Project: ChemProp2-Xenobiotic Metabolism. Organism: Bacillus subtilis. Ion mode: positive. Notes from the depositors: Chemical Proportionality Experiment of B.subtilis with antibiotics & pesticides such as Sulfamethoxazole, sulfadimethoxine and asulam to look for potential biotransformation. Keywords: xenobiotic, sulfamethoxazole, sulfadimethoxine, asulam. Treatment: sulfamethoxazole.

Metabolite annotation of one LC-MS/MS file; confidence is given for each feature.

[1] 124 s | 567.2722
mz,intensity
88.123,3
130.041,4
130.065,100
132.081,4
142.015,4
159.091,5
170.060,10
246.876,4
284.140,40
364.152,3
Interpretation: Assigned ions: 284.140 C16H18N3O2+, 170.060 C11H8NO+, 132.081 C9H10N+, 130.065 C9H8N+. The ion is C32H35N6O4+. Confidence 1.00.
Ranked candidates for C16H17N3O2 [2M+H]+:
- cyclo(L-Trp-L-Pro), O=C1NC(Cc2c[nH]c3ccccc23)C(=O)N2CCCC12 0.30
- something else 0.70

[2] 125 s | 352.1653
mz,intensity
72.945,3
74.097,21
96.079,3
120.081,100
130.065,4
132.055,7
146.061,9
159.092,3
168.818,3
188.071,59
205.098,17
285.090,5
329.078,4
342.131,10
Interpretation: Fragment formulas: 205.098 C11H13N2O2+, 188.071 C11H10NO2+, 159.092 C10H11N2+, 146.061 C9H8NO+, 130.065 C9H8N+, 120.081 C8H10N+. Tentative: H-phe-trp-oh (C20H21N3O3, [M+H]+), NC(Cc1ccccc1)C(=O)NC(Cc1c[nH]c2ccccc12)C(=O)O, or a close isomer.

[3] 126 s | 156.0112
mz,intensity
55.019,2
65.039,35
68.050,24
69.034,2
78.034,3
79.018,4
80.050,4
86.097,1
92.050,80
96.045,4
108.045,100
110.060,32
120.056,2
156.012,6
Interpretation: Fragment formulas: 108.045 C6H6NO+, 92.050 C6H6N+. The ion is C6H6NO2S+. May be an in-source fragment. Confidence 1.00.

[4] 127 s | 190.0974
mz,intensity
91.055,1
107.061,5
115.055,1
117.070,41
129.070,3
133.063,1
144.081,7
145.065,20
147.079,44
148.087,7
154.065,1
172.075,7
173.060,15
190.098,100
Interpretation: Assigned ions: 148.087 C8H10N3+, 117.070 C9H9+, 107.061 C6H7N2+. Likely formula C10H11N3O ([M+H]+, ion C10H12N3O+). Confidence 0.99.

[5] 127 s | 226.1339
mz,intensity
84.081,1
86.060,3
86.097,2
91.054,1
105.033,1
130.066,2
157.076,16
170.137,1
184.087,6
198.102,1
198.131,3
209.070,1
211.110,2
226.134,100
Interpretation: Assigned ions: 184.087 C11H10N3+, 157.076 C10H9N2+, 130.066 C9H8N+, 91.054 C7H7+. The ion is C14H16N3+. Confidence 0.97.

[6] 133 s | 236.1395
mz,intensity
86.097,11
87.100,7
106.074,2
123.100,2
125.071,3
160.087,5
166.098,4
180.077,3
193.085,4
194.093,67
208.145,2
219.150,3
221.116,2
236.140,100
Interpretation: Peaks explained: 194.093 C9H12N3O2+, 160.087 C9H10N3+, 86.097 C5H12N+. The ion is C12H18N3O2+. Confidence 0.95.

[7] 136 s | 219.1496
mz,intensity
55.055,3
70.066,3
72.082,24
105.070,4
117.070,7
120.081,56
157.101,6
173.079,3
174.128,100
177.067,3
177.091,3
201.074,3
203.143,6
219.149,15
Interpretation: Main product ions: 174.128 C12H16N+, 157.101 C12H13+, 120.081 C8H10N+, 117.070 C9H9+, 72.082 C4H10N+. The ion is C13H19N2O+. Confidence 1.00.
Ranked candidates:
- 3-benzyl-6,6-dimethylpiperazin-2-one, CC1(C)CNC(Cc2ccccc2)C(=O)N1 as [M+H]+ 0.15
- 2-[(2-hydroxy-2-phenylethyl)amino]-3-methylbutanamide, CC(C)C(NCC(O)c1ccccc1)C(N)=O as [M+H-H2O]+ 0.04
- something else 0.81

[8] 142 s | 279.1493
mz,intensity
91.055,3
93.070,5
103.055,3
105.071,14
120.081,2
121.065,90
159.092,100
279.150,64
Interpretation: Assigned ions: 159.092 C10H11N2+, 121.065 C8H9O+, 105.071 C8H9+. Likely formula C18H18N2O ([M+H]+, ion C18H19N2O+). Confidence 0.76.
Ranked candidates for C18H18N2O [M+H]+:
- 4-[2-(quinolin-2-ylmethylamino)ethyl]phenol, Oc1ccc(CCNCc2ccc3ccccc3n2)cc1 0.28
- 4-[2-[(2-methylquinolin-4-yl)amino]ethyl]phenol, Cc1cc(NCCc2ccc(O)cc2)c2ccccc2n1 0.21
- something else 0.51

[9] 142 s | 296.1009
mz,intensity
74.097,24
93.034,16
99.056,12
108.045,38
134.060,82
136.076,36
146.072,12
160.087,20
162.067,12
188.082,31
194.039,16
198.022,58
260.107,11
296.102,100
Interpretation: The ion is C14H15N3NaO3+. Another ion of the same compound would help confirm this. Confidence 0.97.

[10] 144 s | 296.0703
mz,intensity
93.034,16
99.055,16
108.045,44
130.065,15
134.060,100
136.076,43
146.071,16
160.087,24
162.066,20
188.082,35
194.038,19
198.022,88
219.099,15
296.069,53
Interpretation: Main product ions: 198.022 C8H8NO3S+, 188.082 C10H10N3O+, 160.087 C9H10N3+, 136.076 C8H10NO+, 134.060 C8H8NO+, 108.045 C6H6NO+. [M+H]+, C12H13N3O4S, CC(=O)Nc1ccc(S(=O)(=O)Nc2cc(C)on2)cc1, Acetyl-sulfamethoxazole [level 2]

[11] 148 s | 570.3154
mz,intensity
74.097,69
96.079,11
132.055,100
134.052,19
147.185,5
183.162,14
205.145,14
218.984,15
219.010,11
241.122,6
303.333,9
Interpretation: Unassigned.

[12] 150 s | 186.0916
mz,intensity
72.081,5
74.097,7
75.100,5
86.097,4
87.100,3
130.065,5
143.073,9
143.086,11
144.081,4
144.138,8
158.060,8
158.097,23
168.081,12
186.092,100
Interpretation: Fragments: 168.081 C12H10N+, 158.097 C11H12N+, 158.060 C10H8NO+, 144.081 C10H10N+, 143.086 C11H11+, 130.065 C9H8N+. The ion is C12H12NO+. Confidence 0.99.

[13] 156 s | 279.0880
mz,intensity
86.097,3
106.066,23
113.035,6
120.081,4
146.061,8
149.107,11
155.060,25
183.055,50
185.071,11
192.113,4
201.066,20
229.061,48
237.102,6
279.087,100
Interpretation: Peaks explained: 201.066 C11H9N2O2+, 185.071 C11H9N2O+, 183.055 C11H7N2O+, 155.060 C10H7N2+. Likely formula C15H10N4O2 ([M+H]+, ion C15H11N4O2+). Confidence 0.98.
Ranked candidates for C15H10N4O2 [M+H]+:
- O=C(c1cnc[nH]1)c1nccc2c1[nH]c1ccc(O)cc12 (in silico) 0.16
- O=C(c1cnc[nH]1)c1nc(O)cc2c1[nH]c1ccccc12 (in silico) 0.03
- something else 0.81

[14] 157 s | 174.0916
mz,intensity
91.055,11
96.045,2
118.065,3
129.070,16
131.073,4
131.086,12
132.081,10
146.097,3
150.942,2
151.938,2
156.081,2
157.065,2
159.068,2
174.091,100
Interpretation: Main product ions: 131.086 C10H11+, 129.070 C10H9+, 91.055 C7H7+. The ion is C11H12NO+. Confidence 1.00.

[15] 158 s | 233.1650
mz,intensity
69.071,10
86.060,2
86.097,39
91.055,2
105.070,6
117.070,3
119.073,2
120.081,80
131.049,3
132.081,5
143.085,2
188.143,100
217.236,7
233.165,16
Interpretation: Main product ions: 188.143 C13H18N+, 132.081 C9H10N+, 120.081 C8H10N+, 105.070 C8H9+, 86.097 C5H12N+, 69.071 C5H9+. The ion is C14H21N2O+. Confidence 0.99.

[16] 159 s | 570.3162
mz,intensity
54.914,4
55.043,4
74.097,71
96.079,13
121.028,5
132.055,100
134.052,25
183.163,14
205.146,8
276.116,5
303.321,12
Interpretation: No annotation.

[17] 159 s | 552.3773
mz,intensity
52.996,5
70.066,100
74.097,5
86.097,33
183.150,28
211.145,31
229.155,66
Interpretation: Fragments: 229.155 C11H21N2O3+, 211.145 C11H19N2O2+, 86.097 C5H12N+, 70.066 C4H8N+. The ion is C28H50N5O6+. Confidence 1.00.

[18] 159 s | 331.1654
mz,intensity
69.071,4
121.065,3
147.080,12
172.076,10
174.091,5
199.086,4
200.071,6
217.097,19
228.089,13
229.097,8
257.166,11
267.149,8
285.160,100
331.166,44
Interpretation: Fragments: 285.160 C17H21N2O2+, 257.166 C16H21N2O+, 217.097 C12H13N2O2+, 147.080 C10H11O+. The ion is C18H23N2O4+. Confidence 1.00.

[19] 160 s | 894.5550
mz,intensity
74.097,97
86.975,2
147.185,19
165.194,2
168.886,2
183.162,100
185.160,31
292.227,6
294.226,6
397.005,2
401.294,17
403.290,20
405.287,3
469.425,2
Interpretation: Not annotated.

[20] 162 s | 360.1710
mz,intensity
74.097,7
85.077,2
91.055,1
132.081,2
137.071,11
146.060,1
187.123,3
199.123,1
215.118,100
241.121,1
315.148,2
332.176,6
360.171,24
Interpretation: Assigned ions: 215.118 C13H15N2O+, 137.071 C7H9N2O+. Likely formula C22H21N3O2 ([M+H]+, ion C22H22N3O2+). Confidence 0.81.

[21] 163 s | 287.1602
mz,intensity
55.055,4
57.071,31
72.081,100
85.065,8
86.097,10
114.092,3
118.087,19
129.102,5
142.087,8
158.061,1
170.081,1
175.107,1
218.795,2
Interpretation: Fragment formulas: 72.081 C4H10N+, 57.071 C4H9+. Likely formula C13H22N2O5 ([M+H]+, ion C13H23N2O5+). Confidence 0.99.

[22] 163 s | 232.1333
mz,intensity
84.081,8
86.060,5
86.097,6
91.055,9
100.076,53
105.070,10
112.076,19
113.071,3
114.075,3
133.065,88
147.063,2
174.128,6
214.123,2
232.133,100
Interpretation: Fragments: 133.065 C9H9O+, 100.076 C5H10NO+. Likely formula C14H17NO2 ([M+H]+, ion C14H18NO2+). Confidence 0.86.
Ranked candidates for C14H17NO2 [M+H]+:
- CC(C)=CC(=O)NC1c2ccccc2CC1O 0.07
- CC=C(C)C(=O)NC1c2ccccc2CC1O 0.06
- O=C(NC1c2ccccc2CC1O)C1CCC1 0.05
- CC1(C(=O)NC2c3ccccc3CC2O)CC1 0.04
- something else 0.78

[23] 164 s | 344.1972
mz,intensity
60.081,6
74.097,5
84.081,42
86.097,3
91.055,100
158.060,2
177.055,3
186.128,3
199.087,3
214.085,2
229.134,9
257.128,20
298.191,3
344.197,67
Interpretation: The ion is C19H26N3O3+. Confidence 0.99.

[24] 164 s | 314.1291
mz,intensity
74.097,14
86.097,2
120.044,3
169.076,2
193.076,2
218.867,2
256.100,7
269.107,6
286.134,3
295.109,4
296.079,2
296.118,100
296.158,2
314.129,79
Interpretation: Likely formula C20H15N3O ([M+H]+, ion C20H16N3O+). Confidence 0.91.

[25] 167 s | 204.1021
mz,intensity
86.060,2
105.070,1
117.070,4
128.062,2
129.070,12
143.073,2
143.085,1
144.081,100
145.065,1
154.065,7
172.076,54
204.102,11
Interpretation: Main product ions: 172.076 C11H10NO+, 154.065 C11H8N+, 144.081 C10H10N+, 129.070 C10H9+, 117.070 C9H9+. The ion is C12H14NO2+. Confidence 1.00.

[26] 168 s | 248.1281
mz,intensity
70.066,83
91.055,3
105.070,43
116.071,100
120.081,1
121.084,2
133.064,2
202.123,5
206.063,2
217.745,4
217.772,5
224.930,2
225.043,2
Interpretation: Main product ions: 116.071 C5H10NO2+, 70.066 C4H8N+. [M+H]+ of C14H17NO3; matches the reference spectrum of C1(C(=O)O)CCCN1C(=O)CCc1ccccc1.

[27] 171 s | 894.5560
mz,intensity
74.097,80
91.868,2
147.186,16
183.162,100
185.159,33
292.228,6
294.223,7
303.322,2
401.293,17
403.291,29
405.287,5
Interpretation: Not annotated.

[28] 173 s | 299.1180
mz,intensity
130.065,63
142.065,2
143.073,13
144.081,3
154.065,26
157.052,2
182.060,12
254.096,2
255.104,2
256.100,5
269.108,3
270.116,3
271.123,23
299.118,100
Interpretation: Fragments: 154.065 C11H8N+, 130.065 C9H8N+. Tentative composition C20H15N2O+. Confidence 0.75.

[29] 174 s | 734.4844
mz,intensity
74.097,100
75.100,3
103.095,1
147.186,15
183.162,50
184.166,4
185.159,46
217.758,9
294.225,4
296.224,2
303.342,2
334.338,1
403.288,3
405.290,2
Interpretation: Unknown.

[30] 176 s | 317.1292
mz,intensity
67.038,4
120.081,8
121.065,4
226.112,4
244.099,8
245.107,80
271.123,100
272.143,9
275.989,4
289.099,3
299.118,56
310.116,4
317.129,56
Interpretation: Peaks explained: 299.118 C20H15N2O+, 271.123 C19H15N2+, 245.107 C17H13N2+, 120.081 C8H10N+. The ion is C20H17N2O2+. Confidence 0.99.

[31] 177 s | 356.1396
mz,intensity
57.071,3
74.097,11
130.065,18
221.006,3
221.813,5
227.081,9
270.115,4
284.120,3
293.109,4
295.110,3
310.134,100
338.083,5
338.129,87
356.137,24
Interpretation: Assigned ions: 338.129 C22H16N3O+, 310.134 C21H16N3+. Likely formula C22H17N3O2 ([M+H]+, ion C22H18N3O2+). Confidence 0.91.

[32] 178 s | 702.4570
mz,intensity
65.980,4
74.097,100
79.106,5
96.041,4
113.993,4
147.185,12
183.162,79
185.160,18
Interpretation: Not annotated.

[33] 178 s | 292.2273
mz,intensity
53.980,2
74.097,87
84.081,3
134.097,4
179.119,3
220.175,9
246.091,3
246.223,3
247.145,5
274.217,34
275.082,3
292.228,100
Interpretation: Fragment formulas: 274.217 C18H28NO+, 134.097 C9H12N+, 74.097 C4H12N+. The ion is C18H30NO2+. Confidence 0.99.
